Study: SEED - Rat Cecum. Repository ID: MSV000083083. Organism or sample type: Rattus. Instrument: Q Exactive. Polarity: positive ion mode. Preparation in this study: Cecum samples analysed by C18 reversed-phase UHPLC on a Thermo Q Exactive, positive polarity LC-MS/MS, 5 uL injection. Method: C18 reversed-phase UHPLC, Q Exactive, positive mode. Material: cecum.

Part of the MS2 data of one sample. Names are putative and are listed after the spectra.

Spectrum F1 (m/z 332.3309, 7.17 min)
strong (>30%): 91.054 [C7H7+] 332.331 [C23H42N+ (precursor)]
medium (5-30%): 58.066 [C3H8N+] 108.935 168.815 220.907 240.269 [C16H34N+ (loss of C7H8)]
Spectrum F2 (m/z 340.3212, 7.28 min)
strong (>30%): 60.045 [C2H6NO+] 340.321 [C21H42NO2+ (precursor)]
medium (5-30%): 56.996 67.055 [C5H7+] 73.964 81.070 [C6H9+] 85.927 95.086 [C7H11+] 280.301 [C19H38N+ (loss of C2H4O2)] 291.991 298.312
Spectrum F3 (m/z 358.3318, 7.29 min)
strong (>30%): 60.045 [C2H6NO+] 280.299 [C19H38N+ (loss of C2H6O3)] 340.322 [C21H42NO2+ (loss of H2O)]
medium (5-30%): 69.070 [C5H9+] 81.070 [C6H9+] 95.086 [C7H11+] 102.055 [C4H8NO2+] 298.311 [C19H40NO+ (loss of C2H4O2)] 336.164 338.002 341.324
weak (<5%): 83.085 [C6H11+] 257.898 281.209
Spectrum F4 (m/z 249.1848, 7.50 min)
strong (>30%): 203.180 [C15H23+ (loss of CH2O2)]
medium (5-30%): 66.015 95.086 [C7H11+ (loss of C9H14O2)] 107.085 [C8H11+ (loss of C8H14O2)] 109.101 [C8H13+ (loss of C8H12O2)] 133.101 [C10H13+ (loss of C6H12O2)] 145.908 249.184 [C16H25O2+ (precursor)]
Spectrum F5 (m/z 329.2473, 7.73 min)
strong (>30%): 329.247 [C22H33O2+ (precursor)]
medium (5-30%): 81.070 [C6H9+] 93.070 [C7H9+] 95.085 [C7H11+] 107.085 [C8H11+] 119.085 [C9H11+] 121.101 [C9H13+] 133.101 [C10H13+ (loss of C12H20O2)] 147.117 [C11H15+ (loss of C11H18O2)] 163.148 [C12H19+ (loss of C10H14O2)] 173.133 [C13H17+ (loss of C9H16O2)]
weak (<5%): 54.913 67.054 [C5H7+] 70.877 72.988 105.070 [C8H9+] 123.117 [C9H15+] 131.085 [C10H11+ (loss of C12H22O2)] 133.065 [C9H9O+ (loss of C13H24O)] 135.117 [C10H15+ (loss of C12H18O2)] 145.101 [C11H13+ (loss of C11H20O2)] 149.132 [C11H17+ (loss of C11H16O2)] 159.117 [C12H15+ (loss of C10H18O2)] 161.133 [C12H17+ (loss of C10H16O2)] 169.099 175.148 [C13H19+ (loss of C9H14O2)] 201.163 [C15H21+ (loss of C7H12O2)] 205.124 247.169 [C16H23O2+ (loss of C6H10)] 264.874 264.942 269.226 [C20H29+ (loss of C2H4O2)] 304.709 311.239
Spectrum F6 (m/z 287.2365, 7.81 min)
strong (>30%): 269.227 [C20H29+ (loss of H2O)] 287.237 [C20H31O+ (precursor)]
medium (5-30%): 105.070 [C8H9+ (loss of C12H22O)] 117.070 [C9H9+ (loss of C11H22O)] 131.085 [C10H11+ (loss of C10H20O)] 157.101 [C12H13+ (loss of C8H18O)] 161.096 [C11H13O+ (loss of C9H18)] 171.117 [C13H15+ (loss of C7H16O)] 203.181 243.210
weak (<5%): 57.070 [C4H9+] 68.888 71.086 [C5H11+] 85.101 [C6H13+] 145.101 [C11H13+ (loss of C9H18O)] 159.116 [C12H15+ (loss of C8H16O)] 175.111 [C12H15O+ (loss of C8H16)] 185.133 [C14H17+ (loss of C6H14O)] 213.164 [C16H21+ (loss of C4H10O)] 239.190 265.718 270.229 285.170
Spectrum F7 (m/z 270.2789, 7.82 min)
strong (>30%): 158.154 [C9H20NO+ (loss of C8H16)] 270.279 [C17H36NO+ (precursor)]
medium (5-30%): 57.070 [C4H9+] 71.086 [C5H11+ (loss of C12H25NO)]
weak (<5%): 76.065 91.922 137.885 190.844 259.081
Spectrum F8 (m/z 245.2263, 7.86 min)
strong (>30%): 161.133 [C12H17+ (loss of C6H12)] 245.227 [C18H29+ (precursor)]
medium (5-30%): 81.070 [C6H9+ (loss of C12H20)] 91.054 [C7H7+ (loss of C11H22)] 95.086 [C7H11+ (loss of C11H18)] 105.070 [C8H9+ (loss of C10H20)] 107.085 [C8H11+ (loss of C10H18)] 109.101 [C8H13+ (loss of C10H16)] 119.086 [C9H11+ (loss of C9H18)] 121.101 [C9H13+ (loss of C9H16)] 133.101 [C10H13+ (loss of C8H16)] 135.117 [C10H15+ (loss of C8H14)] 147.117 [C11H15+ (loss of C7H14)] 149.132 [C11H17+ (loss of C7H12)] 163.148 [C12H19+ (loss of C6H10)] 175.149 [C13H19+ (loss of C5H10)] 189.164 [C14H21+ (loss of C4H8)] 203.180 [C15H23+ (loss of C3H6)]
weak (<5%): 55.055 [C4H7+ (loss of C14H22)] 57.070 [C4H9+ (loss of C14H20)] 67.055 [C5H7+ (loss of C13H22)] 69.070 [C5H9+ (loss of C13H20)] 93.070 [C7H9+ (loss of C11H20)] 221.934 232.012
Spectrum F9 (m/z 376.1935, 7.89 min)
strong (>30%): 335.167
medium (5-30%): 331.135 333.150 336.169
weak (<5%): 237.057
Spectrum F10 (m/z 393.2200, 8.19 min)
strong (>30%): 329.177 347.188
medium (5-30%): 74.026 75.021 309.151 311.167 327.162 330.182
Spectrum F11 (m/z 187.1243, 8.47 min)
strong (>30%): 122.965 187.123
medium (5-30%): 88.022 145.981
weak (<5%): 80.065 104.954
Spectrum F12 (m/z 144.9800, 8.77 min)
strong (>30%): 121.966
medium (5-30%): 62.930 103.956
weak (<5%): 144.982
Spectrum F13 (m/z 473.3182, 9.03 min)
strong (>30%): 305.130 [C17H22O3P+ (loss of C12H24)] 361.193 [C21H30O3P+ (loss of C8H16)] 417.255 [C25H38O3P+ (loss of C4H8)]
medium (5-30%): 57.070 [C4H9+] 249.068 [C13H14O3P+] 362.196
weak (<5%): 112.978 237.866 340.659 469.833
Spectrum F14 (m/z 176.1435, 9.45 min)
strong (>30%): 176.143 [C12H18N+ (precursor)]
medium (5-30%): 134.096 [C9H12N+ (loss of C3H6)] 153.937
weak (<5%): 93.986
Spectrum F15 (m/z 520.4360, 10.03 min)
strong (>30%): 177.055 [C10H9O3+]
medium (5-30%): 57.070 [C4H9+] 149.060 [C9H9O2+]
weak (<5%): 71.086 [C5H11+] 85.101 [C6H13+] 163.113 178.058 195.064 275.010 309.270 441.131 472.852
Spectrum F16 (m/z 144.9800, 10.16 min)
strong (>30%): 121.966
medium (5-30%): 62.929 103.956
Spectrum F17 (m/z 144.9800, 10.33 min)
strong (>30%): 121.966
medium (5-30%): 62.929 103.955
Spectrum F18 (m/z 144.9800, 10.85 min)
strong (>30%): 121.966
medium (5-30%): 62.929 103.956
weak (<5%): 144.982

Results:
F1 (332.3309): Benzyl-dimethyl-tetradecylammonium, CCCCCCCCCCCCCC[N+](C)(C)Cc1ccccc1 or a close isomer (C23H42N, [M]+). Class: Benzene and substituted derivatives.
Possible structures for C23H42N [M]+ (probability): 0.95 Benzyl-dimethyl-tetradecylammonium, CCCCCCCCCCCCCC[N+](C)(C)Cc1ccccc1; 0.05 not listed
F2 (340.3212): Ion formula C21H42NO2+; adduct and structure open. Class: Carboxylic acids and derivatives. (p = 1.00)
F3 (358.3318): [M+H]+ of Cer 21:0;O2, C21H43NO3. (p = 0.96)
F4 (249.1848): C16H25O2+; most likely C16H24O2 as [M+H]+. No structure assigned.
Possible structures for C16H24O2 [M+H]+ (probability): 0.06 CC1(C)CCCC2(C)C3CCOC(=O)C3=CCC12; 0.04 CC1=CCC2C(C)(C)CCCC23C(=O)OCCC13; 0.03 CC(C)C1CCC2(C)C(C)CC=C3C(=O)OC1C32; 0.87 not listed
F5 (329.2473): Ion formula C22H33O2+; adduct and structure open. (p = 1.00)
F6 (287.2365): Ion formula C20H31O+; adduct and structure open.
F7 (270.2789): C17H36NO+; most likely C17H35NO as [M+H]+. No structure assigned.
Possible structures for C17H35NO [M+H]+ (probability): 0.28 N,N-bis(2-ethylhexyl)formamide, CCCCC(CC)CN(C=O)CC(CC)CCCC; 0.06 N,N-dioctylformamide, CCCCCCCCN(C=O)CCCCCCCC; 0.04 N-octylnonanamide, CCCCCCCCNC(=O)CCCCCCCC; 0.62 not listed
F8 (245.2263): Ion formula C18H29+; adduct and structure open. (p = 1.00)
F9 (376.1935): Unknown.
F10 (393.2200): Unknown.
F11 (187.1243): Not annotated.
F12 (144.9800): Not annotated.
F13 (473.3182): C29H46O3P+; most likely C29H45O3P as [M+H]+. No structure assigned. Class: Benzene and substituted derivatives.
Possible structures for C29H45O3P [M+H]+ (probability): 0.25 CC(C)(C)c1ccc(OP(C)(=O)Oc2ccc(C(C)(C)C)cc2C(C)(C)C)c(C(C)(C)C)c1; 0.14 bis(2,4-ditert-butylphenyl) methyl phosphite, COP(Oc1ccc(C(C)(C)C)cc1C(C)(C)C)Oc1ccc(C(C)(C)C)cc1C(C)(C)C; 0.11 Cc1cc(C(C)(C)C)c(OP(O)Oc2ccc(C(C)(C)C)cc2C(C)(C)C)c(C(C)(C)C)c1; 0.50 not listed
F14 (176.1435): Ion formula C12H18N+; adduct and structure open. (p = 0.94)
F15 (520.4360): C32H58NO4+; most likely C32H54O4 as [M+NH4]+. No structure assigned.
F16 (144.9800): No annotation.
F17 (144.9800): Unassigned.
F18 (144.9800): No confident match or formula.
